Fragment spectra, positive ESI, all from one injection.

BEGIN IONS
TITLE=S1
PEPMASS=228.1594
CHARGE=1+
228.1598 100 C12H22NO3+ (precursor)
210.1492 79 C12H20NO2+ (loss of H2O)
107.0856 63 C8H11+ (loss of C4H11NO3)
81.0702 42 C6H9+ (loss of C6H13NO3)
123.1164 41
93.0702 39 C7H9+ (loss of C5H13NO3)
153.0904 33 C9H13O2+ (loss of C3H9NO)
151.1117 32 C10H15O+ (loss of C2H7NO2)
79.0546 29 C6H7+ (loss of C6H15NO3)
133.1006 29
109.0649 29 C7H9O+ (loss of C5H13NO2)
60.0452 26
109.1011 25 C8H13+ (loss of C4H9NO3)
224.2636 24
95.0858 24 C7H11+ (loss of C5H11NO3)
55.0546 23 C4H7+ (loss of C8H15NO3)
58.0658 23
168.1387 21 C10H18NO+ (loss of C2H4O2)
END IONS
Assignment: The ion is C12H22NO3+. Observed at 126 s.

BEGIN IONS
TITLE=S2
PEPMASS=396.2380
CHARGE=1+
74.0970 100 C4H12N+
378.2291 22 C21H32NO5+ (loss of H2O)
396.2378 22 C21H34NO6+ (precursor)
57.0705 7 C4H9+
379.2293 7
60.0449 6 C2H6NO+
279.7018 5
109.1009 5 C8H13+
147.1162 5
157.1014 4
105.0694 4
93.0701 4
189.0912 4
336.2169 4
274.0005 4
85.0651 3
107.0857 3
87.9267 3
END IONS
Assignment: Tentative composition C21H34NO6+. Observed at 124 s.

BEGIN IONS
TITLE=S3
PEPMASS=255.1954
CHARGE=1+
255.1954 100 C15H27O3+ (precursor)
83.0860 95 C6H11+ (loss of C9H16O3)
95.0859 40 C7H11+ (loss of C8H16O3)
127.0755 31 C7H11O2+ (loss of C8H16O)
237.1844 26 C15H25O2+ (loss of H2O)
163.1482 21 C12H19+ (loss of C3H8O3)
109.1015 21 C8H13+ (loss of C7H14O3)
55.0549 19 C4H7+
219.1748 19 C15H23O+ (loss of 2 H2O)
107.0860 17 C8H11+ (loss of C7H16O3)
121.1014 16
149.1324 15 C11H17+ (loss of C4H10O3)
201.1639 13 C15H21+ (loss of 3 H2O)
155.1064 12 C9H15O2+ (loss of C6H12O)
93.0703 12 C7H9+ (loss of C8H18O3)
81.0704 12 C6H9+ (loss of C9H18O3)
74.0969 12
69.0705 12 C5H9+ (loss of C10H18O3)
END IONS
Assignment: The ion is C15H27O3+. Observed at 53 s.

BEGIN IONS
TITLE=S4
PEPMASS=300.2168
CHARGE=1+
74.0970 100 C4H12N+
102.0917 57 C5H12NO+ (loss of C11H18O3)
84.0812 29 C5H10N+
57.0704 9 C4H9+
86.0967 7 C5H12N+
75.1003 6
123.1167 4
95.0854 3
81.0704 3
END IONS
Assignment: The ion is C16H30NO4+. Observed at 104 s.

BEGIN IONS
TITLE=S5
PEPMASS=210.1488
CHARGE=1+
133.1012 100
60.0451 50 C2H6NO+ (loss of C10H14O)
109.0650 41 C7H9O+ (loss of C5H11NO)
58.0659 37 C3H8N+ (loss of C9H12O2)
151.1116 37 C10H15O+ (loss of C2H5NO)
153.1274 32 C10H17O+ (loss of C2H3NO)
204.9686 28
210.1488 22 C12H20NO2+ (precursor)
144.9608 21
109.1011 20 C8H13+ (loss of C4H7NO2)
93.0701 20 C7H9+ (loss of C5H11NO2)
107.0856 20 C8H11+ (loss of C4H9NO2)
116.9658 19
105.0699 18 C8H9+ (loss of C4H11NO2)
123.0801 17 C8H11O+ (loss of C4H9NO)
95.0496 16 C6H7O+ (loss of C6H13NO)
100.0761 15 C5H10NO+ (loss of C7H10O)
95.0857 15 C7H11+ (loss of C5H9NO2)
END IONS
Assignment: The ion is C12H20NO2+. Observed at 39 s.

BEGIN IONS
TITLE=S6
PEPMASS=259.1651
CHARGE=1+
140.1069 100 C8H14NO+ (loss of C4H9NO3)
158.1176 31 C8H16NO2+ (loss of C4H7NO2)
200.0928 17 C9H14NO4+ (loss of C3H9N)
182.1174 13 C10H16NO2+ (loss of C2H7NO2)
95.0859 11 C7H11+ (loss of C5H12N2O4)
188.0931 10
74.0970 9 C4H12N+ (loss of C8H11NO4)
141.1105 9
97.1016 6 C7H13+ (loss of C5H10N2O4)
123.0808 4 C8H11O+ (loss of C4H12N2O3)
159.1208 4
END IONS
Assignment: The ion is C12H23N2O4+. Observed at 115 s.

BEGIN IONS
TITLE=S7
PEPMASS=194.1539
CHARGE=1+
194.1538 100 C12H20NO+ (precursor)
152.1432 86 C10H18N+ (loss of C2H2O)
135.1168 53
109.1014 32 C8H13+ (loss of C4H7NO)
107.0858 11 C8H11+ (loss of C4H9NO)
93.0703 9 C7H9+ (loss of C5H11NO)
153.1469 9
136.1203 6
60.0450 6 C2H6NO+ (loss of C10H14)
135.0439 6
154.1222 4 C9H16NO+ (loss of C3H4)
END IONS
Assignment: The ion is C12H20NO+. Observed at 136 s.

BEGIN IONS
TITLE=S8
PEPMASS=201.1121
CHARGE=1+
141.0909 100 C8H13O2+ (loss of C2H4O2)
183.1013 91 C10H15O3+ (loss of H2O)
123.0806 81 C8H11O+ (loss of C2H6O3)
95.0859 69 C7H11+ (loss of C3H6O4)
85.0288 46 C4H5O2+ (loss of C6H12O2)
97.0651 29 C6H9O+ (loss of C4H8O3)
184.1332 24
81.0703 22 C6H9+ (loss of C4H8O4)
137.0958 22 C9H13O+ (loss of CH2O2 + H2O)
57.0342 20 C3H5O+ (loss of C7H12O3)
109.1014 20 C8H13+ (loss of C2H4O4)
155.9748 15
177.9567 14
184.1041 13
119.0854 12 C9H11+ (loss of CH6O4)
165.0912 12 C10H13O2+ (loss of 2 H2O)
142.0938 11
93.0702 11 C7H9+ (loss of C3H8O4)
END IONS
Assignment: C10H17O4+; most likely C10H16O4 as [M+H]+. No structure assigned. Observed at 97 s.

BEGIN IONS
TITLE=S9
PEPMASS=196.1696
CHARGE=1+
196.1694 100 C12H22NO+ (precursor)
74.0970 25 C4H12N+ (loss of C8H10O)
156.9973 23
70.0657 17 C4H8N+ (loss of C8H14O)
121.1013 11
100.0761 9 C5H10NO+ (loss of C7H12)
138.1276 9 C9H16N+ (loss of C3H6O)
93.0702 8 C7H9+ (loss of C5H13NO)
116.9662 7
174.9847 6
178.1591 6 C12H20N+ (loss of H2O)
161.1323 6 C12H17+ (loss of H2O + NH3)
136.1123 4 C9H14N+ (loss of C3H8O)
95.0860 4 C7H11+ (loss of C5H11NO)
81.0704 4 C6H9+ (loss of C6H13NO)
119.0857 4 C9H11+ (loss of C3H11NO)
80.9456 3
139.1116 3 C9H15O+ (loss of C3H7N)
END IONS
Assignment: The ion is C12H22NO+. Observed at 41 s.

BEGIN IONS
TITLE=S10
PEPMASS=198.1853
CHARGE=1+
198.1851 100 C12H24NO+ (precursor)
74.0970 85 C4H12N+ (loss of C8H12O)
98.0969 38 C6H12N+ (loss of C6H12O)
100.0761 26 C5H10NO+ (loss of C7H14)
83.0860 18 C6H11+ (loss of C6H13NO)
128.9508 15
116.1072 13 C6H14NO+ (loss of C6H10)
140.1068 11 C8H14NO+ (loss of C4H10)
174.9844 11
95.0495 10 C6H7O+ (loss of C6H17N)
95.0860 9 C7H11+ (loss of C5H13NO)
135.0800 9
180.1747 8 C12H22N+ (loss of H2O)
194.9435 8
156.1017 8
172.0968 8
93.0702 7 C7H9+ (loss of C5H15NO)
81.0703 7 C6H9+ (loss of C6H15NO)
END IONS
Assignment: C12H24NO+; most likely C12H23NO as [M+H]+. No structure assigned. Observed at 106 s.

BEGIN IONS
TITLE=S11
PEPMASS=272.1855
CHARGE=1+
74.0970 100
58.0657 12
57.0705 11 C4H9+
75.1003 5
272.1855 5 C14H26NO4+ (precursor)
84.0446 4
187.1097 4
81.0704 4
123.1167 4
224.2499 3
74.0605 3
END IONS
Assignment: The ion is C14H26NO4+. Observed at 68 s.

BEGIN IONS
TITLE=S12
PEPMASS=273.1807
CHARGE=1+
154.1226 100 C9H16NO+ (loss of C4H9NO3)
172.1332 56 C9H18NO2+ (loss of C4H7NO2)
74.0970 34 C4H12N+ (loss of C9H13NO4)
196.1333 21 C11H18NO2+ (loss of C2H7NO2)
190.1226 18 C12H16NO+ (loss of CH9NO3)
215.1431 16
109.1015 11 C8H13+ (loss of C5H12N2O4)
173.1354 11
137.0959 11 C9H13O+ (loss of C4H12N2O3)
95.0861 11 C7H11+ (loss of C6H14N2O4)
93.0700 9 C7H9+ (loss of C6H16N2O4)
155.1257 9
119.0858 9 C9H11+ (loss of C4H14N2O4)
60.0452 9 C2H6NO+
133.1010 8
109.0653 8 C7H9O+ (loss of C6H16N2O3)
157.1005 8 C12H13+ (loss of CH12N2O4)
159.1169 7
END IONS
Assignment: The ion is C13H25N2O4+. Observed at 135 s.

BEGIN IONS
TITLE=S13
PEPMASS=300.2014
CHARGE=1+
74.0969 100
89.0601 70 C4H9O2+
133.0859 27
102.0918 18
84.0809 9
57.0704 9 C4H9+
177.1121 6
170.1173 5 C9H16NO2+ (loss of C3H14O5)
283.1734 5
223.0945 5
187.1106 4
81.0701 3
119.0843 3
END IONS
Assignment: The ion is C12H30NO7+. Likely class: Organooxygen compounds. Observed at 77 s.

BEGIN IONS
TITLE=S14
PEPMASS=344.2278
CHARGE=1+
74.0970 100
89.0602 71 C4H9O2+
133.0859 29
219.0821 11
57.0705 7 C4H9+
177.1124 6 C8H17O4+ (loss of C6H17NO4)
327.2000 5
75.1003 4
213.1608 4
154.1227 4 C9H16NO+ (loss of C5H18O7)
87.0444 4
303.3182 4
269.1880 3
END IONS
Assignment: The ion is C14H34NO8+. Likely class: Organooxygen compounds. Observed at 96 s.

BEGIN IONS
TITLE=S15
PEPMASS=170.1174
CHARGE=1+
97.1015 100 C7H13+ (loss of C2H3NO2)
83.0860 98 C6H11+ (loss of C3H5NO2)
107.0858 79 C8H11+ (loss of CH5NO2)
55.0549 77 C4H7+ (loss of C5H9NO2)
125.0961 72 C8H13O+ (loss of CH3NO)
89.0713 60
72.0450 58 C3H6NO+ (loss of C6H10O)
67.0548 44 C5H7+ (loss of C4H9NO2)
79.0547 41 C6H7+ (loss of C3H9NO2)
124.1122 38 C8H14N+ (loss of CH2O2)
170.1172 33 C9H16NO2+ (precursor)
109.1014 32 C8H13+ (loss of CH3NO2)
135.0804 30 C9H11O+ (loss of H2O + NH3)
148.9769 24
149.9402 23
57.0705 22 C4H9+ (loss of C5H7NO2)
93.0703 22 C7H9+ (loss of C2H7NO2)
81.0704 20 C6H9+ (loss of C3H7NO2)
END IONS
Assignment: The ion is C9H16NO2+. Observed at 137 s.

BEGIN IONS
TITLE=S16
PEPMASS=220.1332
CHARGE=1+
220.1329 100 C13H18NO2+ (precursor)
137.0594 66 C8H9O2+ (loss of C5H9N)
58.0658 61 C3H8N+ (loss of C10H10O2)
163.0758 44 C10H11O2+ (loss of C3H7N)
203.1070 44 C13H15O2+ (loss of NH3)
133.1013 36
73.0473 34
194.0112 33
177.0906 31 C11H13O2+ (loss of C2H5N)
175.1110 30
91.0581 27
105.0700 27 C8H9+ (loss of C5H9NO2)
147.1163 26
95.0857 26 C7H11+ (loss of C6H7NO2)
161.0957 26 C11H13O+ (loss of C2H5NO)
119.0855 25 C9H11+ (loss of C4H7NO2)
81.0701 25 C6H9+ (loss of C7H9NO2)
179.1055 23
END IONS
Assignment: The ion is C13H18NO2+. Observed at 131 s.

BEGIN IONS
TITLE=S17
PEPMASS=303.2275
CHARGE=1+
74.0970 100 C4H12N+
132.1021 29 C6H14NO2+ (loss of C9H17NO2)
57.0705 9 C4H9+
229.1216 7
247.1325 7
226.8930 6
159.1162 6
140.1064 6 C8H14NO+ (loss of C7H17NO3)
199.1117 6
107.0859 5 C8H11+ (loss of C7H20N2O4)
208.8818 5
227.1431 5
159.0802 5 C11H11O+ (loss of C4H20N2O3)
135.0796 5
133.0156 5
239.1018 5
109.1015 5 C8H13+ (loss of C7H18N2O4)
93.0700 4 C7H9+
END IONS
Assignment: The ion is C15H31N2O4+. Another ion of the same compound would help confirm this. Observed at 113 s.

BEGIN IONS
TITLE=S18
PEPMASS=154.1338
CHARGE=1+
154.1338 100 C8H16N3+ (precursor)
57.0454 82 C2H5N2+ (loss of C6H11N)
113.1075 41 C6H13N2+ (loss of C2H3N)
98.0716 38 C4H8N3+ (loss of C4H8)
107.0607 28
69.0705 26 C5H9+ (loss of C3H7N3)
57.0705 26 C4H9+ (loss of C4H7N3)
55.0549 24 C4H7+ (loss of C4H9N3)
81.0704 18 C6H9+ (loss of C2H7N3)
109.1014 18
57.0342 16
82.0657 14 C5H8N+ (loss of C3H8N2)
95.0859 14 C7H11+ (loss of CH5N3)
137.0707 13
110.0604 12
67.0549 12 C5H7+ (loss of C3H9N3)
86.0968 12 C5H12N+ (loss of C3H4N2)
83.0495 12
END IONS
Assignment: The ion is C8H16N3+. Observed at 29 s.

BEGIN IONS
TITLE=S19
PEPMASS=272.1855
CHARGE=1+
58.0658 100 C3H8N+
154.1226 30 C9H16NO+ (loss of C5H10O3)
272.1856 28 C14H26NO4+ (precursor)
123.1169 18
74.0972 12 C4H12N+ (loss of C10H14O4)
171.1493 10
81.0704 9 C6H9+ (loss of C8H17NO4)
84.0814 7 C5H10N+ (loss of C9H16O4)
196.1331 6 C11H18NO2+ (loss of C3H8O2)
115.0395 5 C5H7O3+ (loss of C9H19NO)
140.1434 4 C9H18N+ (loss of C5H8O4)
213.1596 4
221.0056 3
59.0690 3
57.0703 3
END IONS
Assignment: C14H26NO4+; most likely C14H25NO4 as [M+H]+. No structure assigned. Observed at 105 s.
Candidates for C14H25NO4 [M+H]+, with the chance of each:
- 11% CC1(C)CC(OC(=O)CCCC(=O)O)CC(C)(C)N1
- 9% COC(=O)CCC(=O)OC1CC(C)(C)NC(C)(C)C1
- 80% other

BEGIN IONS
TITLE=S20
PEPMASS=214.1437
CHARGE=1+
154.1225 100 C9H16NO+ (loss of C2H4O2)
172.1334 29 C9H18NO2+ (loss of C2H2O)
155.0702 23 C8H11O3+ (loss of C3H9N)
141.0005 21
173.0812 18
111.0445 16 C6H7O2+ (loss of C5H13NO)
109.1012 16 C8H13+ (loss of C3H7NO3)
56.0502 11 C3H6N+ (loss of C8H14O3)
137.0963 11 C9H13O+ (loss of C2H7NO2)
83.0497 10 C5H7O+ (loss of C6H13NO2)
194.9433 9
158.0268 9
67.0549 9 C5H7+ (loss of C6H13NO3)
93.0703 8 C7H9+ (loss of C4H11NO3)
74.0971 8 C4H12N+ (loss of C7H8O3)
193.9470 8
155.1258 8
55.0550 8 C4H7+ (loss of C7H13NO3)
END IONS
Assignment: The ion is C11H20NO3+. Observed at 121 s.

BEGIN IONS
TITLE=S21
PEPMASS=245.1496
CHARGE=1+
126.0914 100 C7H12NO+ (loss of C4H9NO3)
144.1017 22 C7H14NO2+ (loss of C4H7NO2)
168.1014 13 C9H14NO2+ (loss of C2H7NO2)
224.9270 10
127.0947 8
98.0965 7 C6H12N+ (loss of C5H9NO4)
81.0702 7 C6H9+ (loss of C5H12N2O4)
74.0968 6 C4H12N+ (loss of C7H9NO4)
83.0860 5 C6H11+ (loss of C5H10N2O4)
186.1129 4 C9H16NO3+ (loss of C2H5NO)
END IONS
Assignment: The ion is C11H21N2O4+. Observed at 73 s.

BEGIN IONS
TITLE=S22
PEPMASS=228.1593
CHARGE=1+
93.0702 100 C7H9+ (loss of C5H13NO3)
151.1119 76 C10H15O+ (loss of C2H7NO2)
60.0450 47
107.0857 38 C8H11+ (loss of C4H11NO3)
109.1013 28 C8H13+ (loss of C4H9NO3)
133.1007 27
210.1488 27 C12H20NO2+ (loss of H2O)
168.1379 26 C10H18NO+ (loss of C2H4O2)
59.0498 26 C3H7O+ (loss of C9H15NO2)
81.0704 22 C6H9+ (loss of C6H13NO3)
74.0968 20
84.9601 18
95.0857 17 C7H11+ (loss of C5H11NO3)
222.0128 17
57.0705 16 C4H9+ (loss of C8H13NO3)
85.0650 15 C5H9O+ (loss of C7H13NO2)
109.0648 15 C7H9O+ (loss of C5H13NO2)
123.0803 14 C8H11O+ (loss of C4H11NO2)
END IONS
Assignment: The ion is C12H22NO3+. Observed at 85 s.

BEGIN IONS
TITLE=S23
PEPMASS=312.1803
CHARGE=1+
74.0970 100 C4H12N+
312.1798 33 C16H26NO5+ (precursor)
294.1695 26 C16H24NO4+ (loss of H2O)
149.0955 26
60.0451 24 C2H6NO+
175.1115 22 C12H15O+ (loss of C4H11NO4)
221.0779 17
187.1116 17 C13H15O+ (loss of C3H11NO4)
133.0645 10 C9H9O+ (loss of C7H17NO4)
57.0706 10 C4H9+
295.1734 8
157.1013 8 C12H13+ (loss of C4H13NO5)
149.0590 8 C9H9O2+ (loss of C7H17NO3)
131.0857 8
173.0961 8
218.8680 7
269.1893 7
217.1229 6 C14H17O2+ (loss of C2H9NO3)
END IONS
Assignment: The ion is C16H26NO5+. Observed at 42 s.

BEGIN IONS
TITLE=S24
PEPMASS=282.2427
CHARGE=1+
264.2320 100 C17H30NO+ (loss of H2O)
282.2439 69 C17H32NO2+ (precursor)
265.2352 29
74.0971 27 C4H12N+
70.0658 23 C4H8N+
268.9784 15
81.0703 14 C6H9+
95.0860 14 C7H11+ (loss of C10H21NO2)
69.0705 13 C5H9+
109.1017 13 C8H13+ (loss of C9H19NO2)
133.1015 12
119.0858 11 C9H11+ (loss of C8H21NO2)
93.0701 11 C7H9+ (loss of C10H23NO2)
107.0857 11 C8H11+ (loss of C9H21NO2)
145.1013 10
89.0602 10
60.0450 10 C2H6NO+
57.0705 8 C4H9+
END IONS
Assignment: The ion is C17H32NO2+. Observed at 120 s.

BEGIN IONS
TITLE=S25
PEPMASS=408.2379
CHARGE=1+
372.2166 100 C22H30NO4+ (loss of 2 H2O)
313.1793 73
408.2386 72 C22H34NO6+ (precursor)
347.2214 72 C21H31O4+ (loss of CH3NO2)
269.1900 43 C19H25O+ (loss of C3H9NO5)
74.0970 37 C4H12N+
287.2004 36 C19H27O2+ (loss of C3H7NO4)
373.2196 24
267.1742 23 C19H23O+ (loss of C3H11NO5)
271.1694 21 C18H23O2+ (loss of C4H11NO4)
348.2237 21
314.1823 19
285.1843 18
60.0451 15 C2H6NO+
251.1787 11
147.1165 10
390.2273 9 C22H32NO5+ (loss of H2O)
227.1426 9 C16H19O+ (loss of C6H15NO5)
END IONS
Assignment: The ion is C22H34NO6+. Observed at 123 s.

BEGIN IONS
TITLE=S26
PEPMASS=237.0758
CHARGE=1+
219.0652 100 C12H11O4+ (loss of H2O)
175.0757 43 C11H11O2+ (loss of CH2O3)
163.1116 40
89.0605 26 C4H9O2+ (loss of C8H4O3)
180.1379 23
121.1014 18
147.0798 17 C10H11O+ (loss of C2H2O4)
220.0679 16
213.9220 16
60.0449 16
119.0851 15 C9H11+ (loss of C3H2O5)
163.0748 14 C10H11O2+ (loss of C2H2O3)
162.1269 14
135.1164 14
55.9349 13
222.1480 13
93.0700 13 C7H9+ (loss of C5H4O5)
191.0693 12
END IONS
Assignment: The ion is C12H13O5+. Observed at 100 s.

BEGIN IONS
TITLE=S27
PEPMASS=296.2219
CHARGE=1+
74.0970 100
296.2220 56 C17H30NO3+ (precursor)
145.1009 18
283.0292 17
219.1740 15 C15H23O+ (loss of C2H7NO2)
57.0703 14 C4H9+
109.1012 13 C8H13+ (loss of C9H17NO3)
119.0856 11 C9H11+ (loss of C8H19NO3)
107.0855 11 C8H11+ (loss of C9H19NO3)
60.0449 10
201.1637 10 C15H21+ (loss of C2H9NO3)
95.0856 9 C7H11+
121.1013 9
81.0700 9 C6H9+
216.1221 9
244.8868 9
73.0473 9
224.2762 9
END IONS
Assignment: The ion is C17H30NO3+. Observed at 115 s.

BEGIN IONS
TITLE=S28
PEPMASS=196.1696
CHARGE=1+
196.1694 100 C12H22NO+ (precursor)
74.0970 78 C4H12N+ (loss of C8H10O)
140.1069 24 C8H14NO+ (loss of C4H8)
100.0760 23 C5H10NO+ (loss of C7H12)
138.1275 19 C9H16N+ (loss of C3H6O)
70.0658 15 C4H8N+ (loss of C8H14O)
174.9851 15
81.0704 11 C6H9+ (loss of C6H13NO)
93.0702 10 C7H9+ (loss of C5H13NO)
142.9814 10
121.1013 10
83.0860 10 C6H11+ (loss of C6H11NO)
95.0860 8 C7H11+ (loss of C5H11NO)
154.9820 7
69.0704 7 C5H9+ (loss of C7H13NO)
95.0495 6 C6H7O+ (loss of C6H15N)
107.0856 6 C8H11+ (loss of C4H11NO)
157.1337 6
END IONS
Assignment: The ion is C12H22NO+. Observed at 65 s.

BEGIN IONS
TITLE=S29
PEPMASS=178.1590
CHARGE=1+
178.1590 100 C12H20N+ (precursor)
161.1324 65 C12H17+ (loss of NH3)
108.0811 51 C7H10N+ (loss of C5H10)
119.0857 17 C9H11+ (loss of C3H9N)
162.1358 10
105.0702 8 C8H9+ (loss of C4H11N)
133.1014 8
121.1014 6
141.0182 5
174.9850 5
109.0843 4
135.0804 4
93.0704 4 C7H9+ (loss of C5H11N)
107.0857 4 C8H11+ (loss of C4H9N)
136.1119 3 C9H14N+ (loss of C3H6)
121.0649 3
91.0548 2
95.0496 2
END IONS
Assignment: The ion is C12H20N+. Observed at 125 s.
Candidates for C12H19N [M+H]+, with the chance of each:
- 23% CC1(C)C2CC=C(C3(N)CC3)C1C2
- 77% other

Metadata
Source given for the study: environmental samples
MS platform: Q Exactive HF
Preparation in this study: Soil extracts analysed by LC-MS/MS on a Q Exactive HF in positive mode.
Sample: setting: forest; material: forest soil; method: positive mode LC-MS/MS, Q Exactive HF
Data set: Tuebingen Forest Soil Meta-Metabolome
Repository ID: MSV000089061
